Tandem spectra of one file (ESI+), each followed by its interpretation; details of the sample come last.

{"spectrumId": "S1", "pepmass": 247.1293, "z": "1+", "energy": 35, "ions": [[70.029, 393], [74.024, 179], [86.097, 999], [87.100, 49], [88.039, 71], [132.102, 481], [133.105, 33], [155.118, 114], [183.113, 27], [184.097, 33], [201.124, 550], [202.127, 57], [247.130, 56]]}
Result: Ion C10H19N2O5+, likely [M+H]+ of C10H18N2O5; structure open. Retention time: 4.1 min.
Chance of each structure for C10H18N2O5 [M+H]+: beta-Aspartylleucine, CC(C)CC(NC(=O)CC(N)C(=O)O)C(=O)O, p=0.43; Asp-Ile, CCC(C)C(NC(=O)C(N)CC(=O)O)C(=O)O, p=0.03; other, p=0.54
Fragment ions: 70.029: C3H4NO+; 74.024: C2H4NO2+; 86.097: C5H12N+; 88.039: C3H6NO2+; 132.102: C6H14NO2+; 155.118: C8H15N2O+ loss of C2H4O4; 201.124: C9H17N2O3+ loss of CH2O2; 247.130: C10H19N2O5+ precursor

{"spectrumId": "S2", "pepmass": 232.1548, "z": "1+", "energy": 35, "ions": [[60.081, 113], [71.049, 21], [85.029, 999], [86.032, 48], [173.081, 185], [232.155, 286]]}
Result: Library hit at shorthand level: CAR 4:0 | C11H21NO4 | [M+H]+. (acylcarnitine). Retention time: 4.1 min.
Fragment ions: 60.081: C3H10N+; 71.049: C4H7O+; 85.029: C4H5O2+; 173.081: C8H13O4+ loss of C3H9N; 232.155: C11H22NO4+ precursor

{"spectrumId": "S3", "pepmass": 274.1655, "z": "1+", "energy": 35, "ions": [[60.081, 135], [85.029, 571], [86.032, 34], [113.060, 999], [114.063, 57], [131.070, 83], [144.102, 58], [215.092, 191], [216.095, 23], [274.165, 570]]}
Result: Fragments are those of a acylcarnitine. Mass fits CAR 6:1;O, C13H23NO5, as [M+H]+. Retention time: 4.1 min.
Fragment ions: 60.081: C3H10N+; 85.029: C4H5O2+; 113.060: C6H9O2+; 131.070: C6H11O3+; 144.102: C7H14NO2+; 215.092: C10H15O5+ loss of C3H9N; 274.165: C13H24NO5+ precursor

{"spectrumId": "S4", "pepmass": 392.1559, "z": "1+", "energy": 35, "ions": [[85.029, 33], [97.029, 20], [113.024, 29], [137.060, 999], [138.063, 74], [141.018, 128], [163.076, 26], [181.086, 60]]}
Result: Ion C16H26NO10+, likely [M+NH4]+ of C16H22O10; structure open. Likely class: Organooxygen compounds. Retention time: 4.1 min.
Fragment ions: 137.060: C8H9O2+; 141.018: C6H5O4+; 181.086: C10H13O3+

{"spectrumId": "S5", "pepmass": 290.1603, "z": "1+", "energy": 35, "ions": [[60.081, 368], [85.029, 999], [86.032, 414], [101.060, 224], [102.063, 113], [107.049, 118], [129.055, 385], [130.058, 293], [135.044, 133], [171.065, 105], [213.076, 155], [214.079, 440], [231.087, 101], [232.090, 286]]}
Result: Level 3: CAR 6:1;O2 | C13H23NO6 | [M+H]+. Retention time: 4.1 min.
Fragment ions: 60.081: C3H10N+; 85.029: C4H5O2+; 101.060: C5H9O2+; 107.049: C7H7O+; 129.055: C6H9O3+; 135.044: C8H7O2+; 171.065: C8H11O4+; 213.076: C10H13O5+ loss of C3H11NO; 231.087: C10H15O6+ loss of C3H9N

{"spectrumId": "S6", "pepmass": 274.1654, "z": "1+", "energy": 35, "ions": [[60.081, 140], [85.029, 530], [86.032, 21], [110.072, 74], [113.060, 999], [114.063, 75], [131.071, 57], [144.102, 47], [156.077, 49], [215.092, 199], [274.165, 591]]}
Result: Fragments are those of a acylcarnitine. Mass fits CAR 6:1;O, C13H23NO5, as [M+H]+. Retention time: 4.1 min.
Fragment ions: 60.081: C3H10N+; 85.029: C4H5O2+; 113.060: C6H9O2+; 131.071: C6H11O3+; 144.102: C7H14NO2+; 215.092: C10H15O5+ loss of C3H9N; 274.165: C13H24NO5+ precursor

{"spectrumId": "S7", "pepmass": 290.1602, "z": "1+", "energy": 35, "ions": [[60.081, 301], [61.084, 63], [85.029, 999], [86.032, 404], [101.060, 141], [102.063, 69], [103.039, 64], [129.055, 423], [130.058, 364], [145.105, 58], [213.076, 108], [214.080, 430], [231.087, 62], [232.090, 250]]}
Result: Fragments are those of a acylcarnitine. Mass fits CAR 6:1;O2, C13H23NO6, as [M+H]+. Retention time: 4.1 min.
Fragment ions: 60.081: C3H10N+; 85.029: C4H5O2+; 101.060: C5H9O2+; 103.039: C4H7O3+; 129.055: C6H9O3+; 213.076: C10H13O5+ loss of C3H11NO; 231.087: C10H15O6+ loss of C3H9N

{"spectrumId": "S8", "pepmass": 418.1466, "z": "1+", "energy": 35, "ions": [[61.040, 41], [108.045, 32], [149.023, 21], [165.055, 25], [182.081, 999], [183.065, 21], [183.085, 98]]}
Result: Ion formula probably C16H24N3O10+. Retention time: 4.0 min.
Fragment ions: 182.081: C9H12NO3+

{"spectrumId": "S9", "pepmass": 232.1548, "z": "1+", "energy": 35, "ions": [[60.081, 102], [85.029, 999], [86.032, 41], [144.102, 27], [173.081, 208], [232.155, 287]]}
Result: C11H21NO4, seen as [M+H]+: CAR 4:0. Branching and the place of the chain on the backbone are not determined. Belongs to acylcarnitine. Retention time: 4.1 min.
Fragment ions: 60.081: C3H10N+; 85.029: C4H5O2+; 144.102: C7H14NO2+ loss of C4H8O2; 173.081: C8H13O4+ loss of C3H9N; 232.155: C11H22NO4+ precursor

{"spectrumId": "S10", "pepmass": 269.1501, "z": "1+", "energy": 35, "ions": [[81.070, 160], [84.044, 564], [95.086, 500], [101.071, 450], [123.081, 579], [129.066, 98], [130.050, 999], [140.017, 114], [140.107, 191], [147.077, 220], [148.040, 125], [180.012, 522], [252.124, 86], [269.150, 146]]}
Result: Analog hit: a known compound | CCCCC=CC(=O)NC(CCC(N)=O)C(=O)O | [M+H]+ | delta +12.0000 | +C. Likely C13H20N2O4, observed as [M+H]+. The formula is firmer than the structure. Retention time: 4.1 min.
Fragment ions: 81.070: C6H9+; 84.044: C4H6NO+; 95.086: C7H11+; 101.071: C4H9N2O+; 123.081: C8H11O+; 129.066: C5H9N2O2+; 130.050: C5H8NO3+; 140.107: C8H14NO+; 147.077: C5H11N2O3+; 252.124: C13H18NO4+ loss of NH3; 269.150: C13H21N2O4+ precursor

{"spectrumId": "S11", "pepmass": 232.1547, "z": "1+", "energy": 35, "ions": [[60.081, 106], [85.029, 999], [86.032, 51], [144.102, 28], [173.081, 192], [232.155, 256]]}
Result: C11H21NO4, seen as [M+H]+: CAR 4:0. Belongs to acylcarnitine. Retention time: 4.1 min.
Fragment ions: 60.081: C3H10N+; 85.029: C4H5O2+; 144.102: C7H14NO2+ loss of C4H8O2; 173.081: C8H13O4+ loss of C3H9N; 232.155: C11H22NO4+ precursor

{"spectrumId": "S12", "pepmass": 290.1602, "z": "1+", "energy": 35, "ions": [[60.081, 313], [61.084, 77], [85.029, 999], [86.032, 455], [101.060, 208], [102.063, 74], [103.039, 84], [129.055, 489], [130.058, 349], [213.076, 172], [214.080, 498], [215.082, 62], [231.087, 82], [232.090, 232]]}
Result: Level 3: CAR 6:1;O2 | C13H23NO6 | [M+H]+. Retention time: 4.1 min.
Fragment ions: 60.081: C3H10N+; 85.029: C4H5O2+; 101.060: C5H9O2+; 103.039: C4H7O3+; 129.055: C6H9O3+; 213.076: C10H13O5+ loss of C3H11NO; 231.087: C10H15O6+ loss of C3H9N

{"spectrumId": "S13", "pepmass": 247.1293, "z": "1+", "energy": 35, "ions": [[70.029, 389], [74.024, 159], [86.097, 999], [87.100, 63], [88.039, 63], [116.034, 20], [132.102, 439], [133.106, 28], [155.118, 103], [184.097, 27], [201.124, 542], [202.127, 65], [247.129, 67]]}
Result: Ion C10H19N2O5+, likely [M+H]+ of C10H18N2O5; structure open. Retention time: 4.1 min.
Chance of each structure for C10H18N2O5 [M+H]+: beta-Aspartylleucine, CC(C)CC(NC(=O)CC(N)C(=O)O)C(=O)O, p=0.43; Asp-Ile, CCC(C)C(NC(=O)C(N)CC(=O)O)C(=O)O, p=0.03; other, p=0.54
Fragment ions: 70.029: C3H4NO+; 74.024: C2H4NO2+; 86.097: C5H12N+; 88.039: C3H6NO2+; 132.102: C6H14NO2+; 155.118: C8H15N2O+ loss of C2H4O4; 201.124: C9H17N2O3+ loss of CH2O2; 247.129: C10H19N2O5+ precursor

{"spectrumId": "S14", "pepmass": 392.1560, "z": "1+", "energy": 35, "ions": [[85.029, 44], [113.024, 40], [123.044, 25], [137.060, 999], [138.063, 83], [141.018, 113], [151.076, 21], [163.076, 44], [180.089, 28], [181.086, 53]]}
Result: Ion C16H26NO10+, likely [M+NH4]+ of C16H22O10; structure open. Likely class: Organooxygen compounds. Retention time: 4.1 min.
Fragment ions: 85.029: C4H5O2+; 137.060: C8H9O2+; 141.018: C6H5O4+; 163.076: C10H11O2+; 181.086: C10H13O3+

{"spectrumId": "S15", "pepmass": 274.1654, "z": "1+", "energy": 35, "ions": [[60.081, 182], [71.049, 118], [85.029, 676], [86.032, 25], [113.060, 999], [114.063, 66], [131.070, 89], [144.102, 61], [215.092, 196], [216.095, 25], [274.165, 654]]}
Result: Level 3: CAR 6:1;O | C13H23NO5 | [M+H]+. Retention time: 4.1 min.
Fragment ions: 60.081: C3H10N+; 71.049: C4H7O+; 85.029: C4H5O2+; 113.060: C6H9O2+; 131.070: C6H11O3+; 144.102: C7H14NO2+; 215.092: C10H15O5+ loss of C3H9N; 274.165: C13H24NO5+ precursor

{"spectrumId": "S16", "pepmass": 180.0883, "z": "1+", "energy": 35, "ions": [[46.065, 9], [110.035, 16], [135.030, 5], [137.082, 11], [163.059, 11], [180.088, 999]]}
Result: The ion is C7H10N5O+. May be an in-source fragment. Retention time: 4.1 min.
Fragment ions: 110.035: C4H4N3O+ loss of C3H6N2; 135.030: C5H3N4O+ loss of C2H7N; 137.082: C6H9N4+ loss of HNCO; 180.088: C7H10N5O+ precursor

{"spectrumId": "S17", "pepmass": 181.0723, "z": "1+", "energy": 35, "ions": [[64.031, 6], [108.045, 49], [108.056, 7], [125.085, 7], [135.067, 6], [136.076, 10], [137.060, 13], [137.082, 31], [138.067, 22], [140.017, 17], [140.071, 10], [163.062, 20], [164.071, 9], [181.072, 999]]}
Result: Ion C7H9N4O2+, likely [M+H]+ of C7H8N4O2; structure open. Retention time: 4.1 min.
Chance of each structure for C7H8N4O2 [M+H]+: Theobromine, Cn1cnc2c1c(=O)[nH]c(=O)n2C, p=0.48; 3,9-dimethylpurine-2,6-dione, Cn1cnc2c(=O)[nH]c(=O)n(C)c21, p=0.03; other, p=0.49
Fragment ions: 64.031: C5H4+•; 108.045: C6H6NO+ loss of CH3N3O; 108.056: C5H6N3+ loss of C2H3NO2; 135.067: C6H7N4+ loss of CH2O2; 137.082: C6H9N4+ loss of CO2; 138.067: C6H8N3O+ loss of HNCO; 163.062: C7H7N4O+ loss of H2O; 181.072: C7H9N4O2+ precursor

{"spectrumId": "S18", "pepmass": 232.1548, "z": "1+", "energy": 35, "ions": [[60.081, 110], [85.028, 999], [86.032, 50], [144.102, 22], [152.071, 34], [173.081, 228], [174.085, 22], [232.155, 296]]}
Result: CAR 4:0, C11H21NO4, [M+H]+ (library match). Compound class: acylcarnitine. Retention time: 4.1 min.
Fragment ions: 60.081: C3H10N+; 85.028: C4H5O2+; 144.102: C7H14NO2+ loss of C4H8O2; 173.081: C8H13O4+ loss of C3H9N; 232.155: C11H22NO4+ precursor

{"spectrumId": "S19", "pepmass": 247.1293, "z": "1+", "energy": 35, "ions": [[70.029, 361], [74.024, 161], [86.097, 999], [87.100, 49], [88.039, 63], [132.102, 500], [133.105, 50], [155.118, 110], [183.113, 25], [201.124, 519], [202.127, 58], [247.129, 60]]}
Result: Ion C10H19N2O5+, likely [M+H]+ of C10H18N2O5; structure open. Retention time: 4.1 min.
Chance of each structure for C10H18N2O5 [M+H]+: beta-Aspartylleucine, CC(C)CC(NC(=O)CC(N)C(=O)O)C(=O)O, p=0.43; Asp-Ile, CCC(C)C(NC(=O)C(N)CC(=O)O)C(=O)O, p=0.03; other, p=0.54
Fragment ions: 70.029: C3H4NO+; 74.024: C2H4NO2+; 86.097: C5H12N+; 88.039: C3H6NO2+; 132.102: C6H14NO2+; 155.118: C8H15N2O+ loss of C2H4O4; 201.124: C9H17N2O3+ loss of CH2O2; 247.129: C10H19N2O5+ precursor

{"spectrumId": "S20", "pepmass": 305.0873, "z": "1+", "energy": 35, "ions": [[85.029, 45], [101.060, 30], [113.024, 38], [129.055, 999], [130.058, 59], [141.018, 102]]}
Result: Ion C12H17O9+, likely [M+H]+ of C12H16O9; structure open. Likely class: Organooxygen compounds. Retention time: 4.1 min.
Chance of each structure for C12H16O9 [M+H]+: CC1=C(OC2OC(C(=O)O)C(O)C(O)C2O)C(=O)C(C)O1 (in silico), p=0.16; other, p=0.84
Fragment ions: 85.029: C4H5O2+; 129.055: C6H9O3+; 141.018: C6H5O4+

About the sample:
Instrument: Thermo Orbitrap Exploris 480
Run type: pooled QC
Run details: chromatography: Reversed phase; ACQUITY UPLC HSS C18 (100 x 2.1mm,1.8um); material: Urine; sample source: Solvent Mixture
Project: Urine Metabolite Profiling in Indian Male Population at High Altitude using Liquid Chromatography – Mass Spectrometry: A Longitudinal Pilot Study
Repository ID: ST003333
